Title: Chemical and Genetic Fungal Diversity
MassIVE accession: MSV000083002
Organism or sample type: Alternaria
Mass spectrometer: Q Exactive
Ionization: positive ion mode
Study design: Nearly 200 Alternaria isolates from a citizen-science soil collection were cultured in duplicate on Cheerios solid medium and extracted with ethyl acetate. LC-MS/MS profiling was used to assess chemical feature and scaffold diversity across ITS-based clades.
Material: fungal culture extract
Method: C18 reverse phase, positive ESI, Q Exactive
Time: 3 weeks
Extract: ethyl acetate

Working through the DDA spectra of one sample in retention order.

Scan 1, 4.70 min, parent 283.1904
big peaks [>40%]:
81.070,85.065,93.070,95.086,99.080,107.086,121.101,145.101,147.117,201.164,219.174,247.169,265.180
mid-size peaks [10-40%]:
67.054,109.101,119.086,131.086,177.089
Ion formula C16H27O4+; adduct and structure open. Estimated probability 1.00.
Fragment ions: 67.054 = C5H7+; 81.070 = C6H9+; 85.065 = C5H9O+; 93.070 = C7H9+; 95.086 = C7H11+; 99.080 = C6H11O+; 107.086 = C8H11+; 109.101 = C8H13+; 119.086 = C9H11+; 131.086 = C10H11+; 145.101 = C11H13+; 201.164 = C15H21+; 219.174 = C15H23O+; 247.169 = C16H23O2+; 265.180 = C16H25O3+

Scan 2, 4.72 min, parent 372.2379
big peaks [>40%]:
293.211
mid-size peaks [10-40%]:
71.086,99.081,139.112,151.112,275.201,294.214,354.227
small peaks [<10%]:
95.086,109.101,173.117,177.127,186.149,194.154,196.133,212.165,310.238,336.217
Ion formula C19H34NO6+; adduct and structure open. Another ion of the same compound would help confirm this. Estimated probability 0.95.
Fragment ions: 71.086 = C5H11+; 95.086 = C7H11+; 99.081 = C6H11O+; 109.101 = C8H13+; 139.112 = C9H15O+; 151.112 = C10H15O+; 173.117 = C9H17O3+; 177.127 = C12H17O+; 186.149 = C10H20NO2+; 194.154 = C12H20NO+; 196.133 = C11H18NO2+; 212.165 = C12H22NO2+; 275.201 = C18H27O2+; 293.211 = C18H29O3+; 310.238 = C18H32NO3+; 336.217 = C19H30NO4+; 354.227 = C19H32NO5+

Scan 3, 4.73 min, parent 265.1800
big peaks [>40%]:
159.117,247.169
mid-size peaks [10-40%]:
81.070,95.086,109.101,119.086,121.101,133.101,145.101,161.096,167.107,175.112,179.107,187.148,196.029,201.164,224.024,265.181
Ion formula C16H25O3+; adduct and structure open. Estimated probability 1.00. May be an in-source fragment of 1.
Fragment ions: 81.070 = C6H9+; 95.086 = C7H11+; 109.101 = C8H13+; 119.086 = C9H11+; 145.101 = C11H13+; 159.117 = C12H15+; 161.096 = C11H13O+; 167.107 = C10H15O2+; 175.112 = C12H15O+; 179.107 = C11H15O2+; 187.148 = C14H19+; 201.164 = C15H21+; 247.169 = C16H23O2+; 265.181 = precursor

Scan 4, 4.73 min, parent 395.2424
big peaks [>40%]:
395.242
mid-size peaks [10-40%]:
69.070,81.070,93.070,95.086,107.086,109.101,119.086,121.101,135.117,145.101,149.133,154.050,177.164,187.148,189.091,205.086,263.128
C22H35O6+; most likely C22H34O6 as [M+H]+. No structure assigned. Estimated probability 0.92.
Fragment ions: 69.070 = C5H9+; 81.070 = C6H9+; 93.070 = C7H9+; 95.086 = C7H11+; 107.086 = C8H11+; 109.101 = C8H13+; 119.086 = C9H11+; 145.101 = C11H13+; 149.133 = C11H17+; 177.164 = C13H21+; 187.148 = C14H19+; 189.091 = C12H13O2+; 205.086 = C12H13O3+; 263.128 = C15H19O4+; 395.242 = precursor

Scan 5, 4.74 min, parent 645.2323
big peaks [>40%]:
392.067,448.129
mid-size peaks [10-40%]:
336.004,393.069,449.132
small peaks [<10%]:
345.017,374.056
Not annotated.

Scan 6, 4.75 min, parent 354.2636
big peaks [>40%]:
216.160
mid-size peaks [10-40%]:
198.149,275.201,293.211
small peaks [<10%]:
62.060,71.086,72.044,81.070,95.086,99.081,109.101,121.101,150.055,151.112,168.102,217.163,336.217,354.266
Ion formula C20H36NO4+; adduct and structure open. Estimated probability 0.99.
Fragment ions: 62.060 = C2H8NO+; 71.086 = C5H11+; 72.044 = C3H6NO+; 81.070 = C6H9+; 95.086 = C7H11+; 99.081 = C6H11O+; 109.101 = C8H13+; 150.055 = C8H8NO2+; 151.112 = C10H15O+; 198.149 = C11H20NO2+; 216.160 = C11H22NO3+; 275.201 = C18H27O2+; 293.211 = C18H29O3+; 354.266 = precursor

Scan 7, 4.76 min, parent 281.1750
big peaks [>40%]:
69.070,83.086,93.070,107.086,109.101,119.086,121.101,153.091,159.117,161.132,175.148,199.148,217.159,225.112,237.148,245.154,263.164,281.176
C16H25O4+; most likely C16H24O4 as [M+H]+. No structure assigned. Estimated probability 0.77.
Chance of each structure for C16H24O4 [M+H]+: CC1CCCC=CC2CC(O)CC2C(O)C=CC(=O)O1 24%; C=C(CCC(C)=O)C1CC(CCCC2OC2C)C(=O)O1 6%; CC1CCC2C(C)C(=O)OC3CC4(C)CCC1C32OO4 4%; none of these 66%
Fragment ions: 69.070 = C5H9+; 83.086 = C6H11+; 93.070 = C7H9+; 107.086 = C8H11+; 109.101 = C8H13+; 119.086 = C9H11+; 153.091 = C9H13O2+; 159.117 = C12H15+; 161.132 = C12H17+; 175.148 = C13H19+; 199.148 = C15H19+; 217.159 = C15H21O+; 225.112 = C12H17O4+; 237.148 = C14H21O3+; 245.154 = C16H21O2+; 263.164 = C16H23O3+; 281.176 = precursor

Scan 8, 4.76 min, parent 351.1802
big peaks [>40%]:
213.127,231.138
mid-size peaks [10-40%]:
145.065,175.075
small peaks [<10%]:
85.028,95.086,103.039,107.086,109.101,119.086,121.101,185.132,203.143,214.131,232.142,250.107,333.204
C19H27O6+; most likely C19H26O6 as [M+H]+. No structure assigned. Estimated probability 0.97.
Fragment ions: 103.039 = C4H7O3+; 109.101 = C8H13+; 145.065 = C10H9O+; 175.075 = C11H11O2+; 203.143 = C14H19O+; 213.127 = C15H17O+; 231.138 = C15H19O2+

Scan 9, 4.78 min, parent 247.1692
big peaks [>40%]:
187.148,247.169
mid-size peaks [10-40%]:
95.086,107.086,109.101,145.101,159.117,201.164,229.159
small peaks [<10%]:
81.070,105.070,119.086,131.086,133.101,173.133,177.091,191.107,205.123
Ion formula C16H23O2+; adduct and structure open. Estimated probability 1.00.
Fragment ions: 81.070 = C6H9+; 95.086 = C7H11+; 105.070 = C8H9+; 107.086 = C8H11+; 109.101 = C8H13+; 119.086 = C9H11+; 131.086 = C10H11+; 145.101 = C11H13+; 159.117 = C12H15+; 173.133 = C13H17+; 177.091 = C11H13O2+; 187.148 = C14H19+; 191.107 = C12H15O2+; 201.164 = C15H21+; 205.123 = C13H17O2+; 229.159 = C16H21O+; 247.169 = precursor

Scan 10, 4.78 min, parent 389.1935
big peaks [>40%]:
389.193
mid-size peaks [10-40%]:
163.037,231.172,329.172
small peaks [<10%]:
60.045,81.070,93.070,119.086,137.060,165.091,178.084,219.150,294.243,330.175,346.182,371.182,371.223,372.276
Ion formula C20H30NaO6+; adduct and structure open. Estimated probability 0.97.
Fragment ions: 81.070 = C6H9+; 93.070 = C7H9+; 119.086 = C9H11+; 137.060 = C8H9O2+; 163.037 = C7H8NaO3+; 165.091 = C10H13O2+; 231.172 = C14H24NaO+; 329.172 = C18H26NaO4+; 371.182 = C20H28NaO5+; 389.193 = precursor

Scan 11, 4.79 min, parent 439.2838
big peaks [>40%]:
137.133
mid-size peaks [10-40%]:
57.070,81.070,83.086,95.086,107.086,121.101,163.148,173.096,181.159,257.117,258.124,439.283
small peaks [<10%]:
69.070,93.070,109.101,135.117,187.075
Ion formula C28H39O4+; adduct and structure open. Estimated probability 0.97.
Fragment ions: 57.070 = C4H9+; 69.070 = C5H9+; 81.070 = C6H9+; 83.086 = C6H11+; 93.070 = C7H9+; 95.086 = C7H11+; 107.086 = C8H11+; 109.101 = C8H13+; 137.133 = C10H17+; 163.148 = C12H19+; 173.096 = C12H13O+; 181.159 = C12H21O+; 187.075 = C12H11O2+; 257.117 = C16H17O3+; 258.124 = C16H18O3+•; 439.283 = precursor

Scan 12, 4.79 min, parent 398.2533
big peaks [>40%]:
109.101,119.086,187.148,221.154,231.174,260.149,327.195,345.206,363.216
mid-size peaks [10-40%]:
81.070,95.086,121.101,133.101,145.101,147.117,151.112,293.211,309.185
Ion formula C21H36NO6+; adduct and structure open. Estimated probability 0.95.
Fragment ions: 81.070 = C6H9+; 95.086 = C7H11+; 109.101 = C8H13+; 119.086 = C9H11+; 145.101 = C11H13+; 151.112 = C10H15O+; 187.148 = C14H19+; 221.154 = C14H21O2+; 231.174 = C16H23O+; 260.149 = C12H22NO5+; 293.211 = C18H29O3+; 309.185 = C21H25O2+; 327.195 = C21H27O3+; 345.206 = C21H29O4+; 363.216 = C21H31O5+

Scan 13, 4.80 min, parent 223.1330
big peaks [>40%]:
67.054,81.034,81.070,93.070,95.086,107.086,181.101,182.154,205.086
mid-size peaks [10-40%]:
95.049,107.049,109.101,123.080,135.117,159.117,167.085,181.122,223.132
Ion formula C13H19O3+; adduct and structure open. Estimated probability 1.00.
Fragment ions: 67.054 = C5H7+; 81.034 = C5H5O+; 81.070 = C6H9+; 93.070 = C7H9+; 95.049 = C6H7O+; 95.086 = C7H11+; 107.049 = C7H7O+; 107.086 = C8H11+; 109.101 = C8H13+; 123.080 = C8H11O+; 159.117 = C12H15+; 181.122 = C11H17O2+; 223.132 = precursor

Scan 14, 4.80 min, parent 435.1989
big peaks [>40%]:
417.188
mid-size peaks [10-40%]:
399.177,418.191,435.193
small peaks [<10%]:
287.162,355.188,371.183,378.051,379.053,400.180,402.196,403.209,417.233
C21H32NaO8+; most likely C21H32O8 as [M+Na]+. No structure assigned. Estimated probability 0.94.
Fragment ions: 287.162 = C16H24NaO3+; 355.188 = C20H28NaO4+; 371.183 = C20H28NaO5+; 417.188 = C21H30NaO7+

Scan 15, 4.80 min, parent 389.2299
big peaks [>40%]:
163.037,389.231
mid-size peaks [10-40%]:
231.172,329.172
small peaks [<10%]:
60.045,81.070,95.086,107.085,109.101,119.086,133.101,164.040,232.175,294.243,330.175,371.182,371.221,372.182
C21H34NaO5+; most likely C21H34O5 as [M+Na]+. No structure assigned. Estimated probability 0.92.
Fragment ions: 81.070 = C6H9+; 95.086 = C7H11+; 109.101 = C8H13+; 119.086 = C9H11+; 163.037 = C7H8NaO3+; 231.172 = C14H24NaO+; 329.172 = C18H26NaO4+; 389.231 = precursor

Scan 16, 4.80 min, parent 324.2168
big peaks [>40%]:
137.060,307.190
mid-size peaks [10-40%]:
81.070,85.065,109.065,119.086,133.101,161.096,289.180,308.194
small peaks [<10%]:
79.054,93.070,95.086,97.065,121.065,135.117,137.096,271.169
C18H30NO4+; most likely C18H26O4 as [M+NH4]+. No structure assigned. Estimated probability 0.93.
Fragment ions: 79.054 = C6H7+; 81.070 = C6H9+; 85.065 = C5H9O+; 93.070 = C7H9+; 95.086 = C7H11+; 97.065 = C6H9O+; 109.065 = C7H9O+; 119.086 = C9H11+; 121.065 = C8H9O+; 137.060 = C8H9O2+; 137.096 = C9H13O+; 161.096 = C11H13O+; 271.169 = C18H23O2+; 289.180 = C18H25O3+; 307.190 = C18H27O4+

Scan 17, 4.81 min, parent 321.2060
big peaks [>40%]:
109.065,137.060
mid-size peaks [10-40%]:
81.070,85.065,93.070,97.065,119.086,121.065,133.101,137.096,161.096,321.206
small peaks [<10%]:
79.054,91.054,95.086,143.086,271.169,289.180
Ion formula C19H29O4+; adduct and structure open. Estimated probability 0.98.
Fragment ions: 79.054 = C6H7+; 81.070 = C6H9+; 85.065 = C5H9O+; 91.054 = C7H7+; 93.070 = C7H9+; 95.086 = C7H11+; 97.065 = C6H9O+; 109.065 = C7H9O+; 119.086 = C9H11+; 121.065 = C8H9O+; 137.060 = C8H9O2+; 137.096 = C9H13O+; 143.086 = C11H11+; 161.096 = C11H13O+; 271.169 = C18H23O2+; 289.180 = C18H25O3+; 321.206 = precursor

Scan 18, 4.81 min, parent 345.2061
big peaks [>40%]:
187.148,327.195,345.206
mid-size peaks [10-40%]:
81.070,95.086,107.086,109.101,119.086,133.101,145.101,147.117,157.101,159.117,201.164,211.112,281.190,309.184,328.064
Ion formula C21H29O4+; adduct and structure open. Estimated probability 1.00.
Fragment ions: 81.070 = C6H9+; 95.086 = C7H11+; 107.086 = C8H11+; 109.101 = C8H13+; 119.086 = C9H11+; 145.101 = C11H13+; 157.101 = C12H13+; 159.117 = C12H15+; 187.148 = C14H19+; 201.164 = C15H21+; 211.112 = C15H15O+; 281.190 = C20H25O+; 309.184 = C21H25O2+; 327.195 = C21H27O3+; 345.206 = precursor

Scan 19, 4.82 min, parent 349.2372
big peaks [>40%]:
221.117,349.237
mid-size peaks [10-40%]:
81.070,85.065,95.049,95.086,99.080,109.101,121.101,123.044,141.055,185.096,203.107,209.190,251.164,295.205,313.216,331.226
Ion formula C21H33O4+; adduct and structure open. Likely class: Prenol lipids. Estimated probability 1.00.
Fragment ions: 81.070 = C6H9+; 85.065 = C5H9O+; 95.049 = C6H7O+; 95.086 = C7H11+; 99.080 = C6H11O+; 109.101 = C8H13+; 123.044 = C7H7O2+; 141.055 = C7H9O3+; 185.096 = C13H13O+; 203.107 = C13H15O2+; 209.190 = C14H25O+; 221.117 = C13H17O3+; 251.164 = C15H23O3+; 295.205 = C21H27O+; 313.216 = C21H29O2+; 331.226 = C21H31O3+; 349.237 = precursor

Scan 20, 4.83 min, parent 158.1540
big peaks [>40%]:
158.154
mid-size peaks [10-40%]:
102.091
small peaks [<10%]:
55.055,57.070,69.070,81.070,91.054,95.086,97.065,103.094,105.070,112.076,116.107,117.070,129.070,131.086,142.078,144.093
C9H20NO+; most likely C9H19NO as [M+H]+. No structure assigned. Estimated probability 0.94.
Fragment ions: 57.070 = C4H9+; 69.070 = C5H9+; 95.086 = C7H11+; 102.091 = C5H12NO+; 116.107 = C6H14NO+; 158.154 = precursor
